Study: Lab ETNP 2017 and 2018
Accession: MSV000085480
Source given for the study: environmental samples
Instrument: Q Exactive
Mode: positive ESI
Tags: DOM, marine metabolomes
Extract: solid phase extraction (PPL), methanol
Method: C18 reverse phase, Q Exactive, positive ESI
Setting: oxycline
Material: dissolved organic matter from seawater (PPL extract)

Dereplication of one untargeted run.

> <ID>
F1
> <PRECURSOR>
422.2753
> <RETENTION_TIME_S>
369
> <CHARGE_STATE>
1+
> 98.097 100
> 422.275 75 "precursor"
> 260.186 42 "C13H26NO4+"
> 202.144 38 "C10H20NO3+"
> 156.139 10 "C9H18NO+"
> 87.044 7 "C4H7O2+"
> 126.092 4
> 144.102 4
> 81.070 3
Call: Level 4: C20H40NO8+.

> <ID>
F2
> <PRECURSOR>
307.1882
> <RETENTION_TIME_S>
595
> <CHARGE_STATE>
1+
> 307.189 100 "precursor"
> 249.183 13 "C14H26NaO2+ (loss of C2H2O2)"
> 211.096 3
> 172.200 3
Call: Ion formula C16H28NaO4+; adduct and structure open. Estimated probability 0.94.
Possible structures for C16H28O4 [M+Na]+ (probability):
  CCC(C)(C)C(=O)OCCC(=O)OC1(C)CCCCC1 0.06
  CCC1(OC(=O)CCOC(=O)C(C)(C)CC)CCCC1 0.04
  none of these 0.90

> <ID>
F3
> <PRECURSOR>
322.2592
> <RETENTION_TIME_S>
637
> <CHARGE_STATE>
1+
> 89.060 100 "C4H9O2+"
> 151.097 91 "C6H15O4+"
> 299.063 30
> 133.086 29 "C6H13O3+"
> 277.237 27 "C15H33O4+ (loss of CH3NO)"
> 85.101 21 "C6H13+"
> 179.092 20 "C7H15O5+"
> 305.232 15 "C16H33O5+ (loss of NH3)"
> 305.266 8
> 161.081 7 "C7H13O4+"
> 283.031 6
> 107.070 6 "C4H11O3+"
> 127.148 6 "C9H19+"
> 111.080 5 "C7H11O+"
> 267.199 4
> 199.205 4
Call: Likely formula C16H32O5 ([M+NH4]+, ion C16H36NO5+). Likely class: Carboxylic acids and derivatives. Estimated probability 0.98.
Possible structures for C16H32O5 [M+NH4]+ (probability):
  CCCCCCCCCOCCOCCOCCOC=O (in silico) 0.16
  none of these 0.84

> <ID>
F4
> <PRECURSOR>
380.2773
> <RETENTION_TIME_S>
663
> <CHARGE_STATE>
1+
> 222.147 100 "C11H21NNaO2+"
> 81.019 92 "CH5O4+"
> 94.026 64 "C3H5NNaO+"
> 150.089 27 "C7H13NNaO+"
> 193.144 27 "C9H21O4+"
> 238.142 26 "C11H21NNaO3+"
> 250.178 22 "C13H25NNaO2+"
> 164.104 20 "C8H15NNaO+"
> 136.073 20 "C6H11NNaO+"
> 208.131 19 "C10H19NNaO2+"
> 89.060 18
> 178.121 17 "C9H17NNaO+"
> 108.042 14 "C4H7NNaO+"
> 195.123 10
> 133.086 10
> 95.034 7 "C2H7O4+"
> 99.044 7 "C5H7O2+"
> 97.065 7 "C6H9O+"
Call: Ion formula C20H39NNaO4+; adduct and structure open. This ion alone may not settle the call. Estimated probability 0.94.
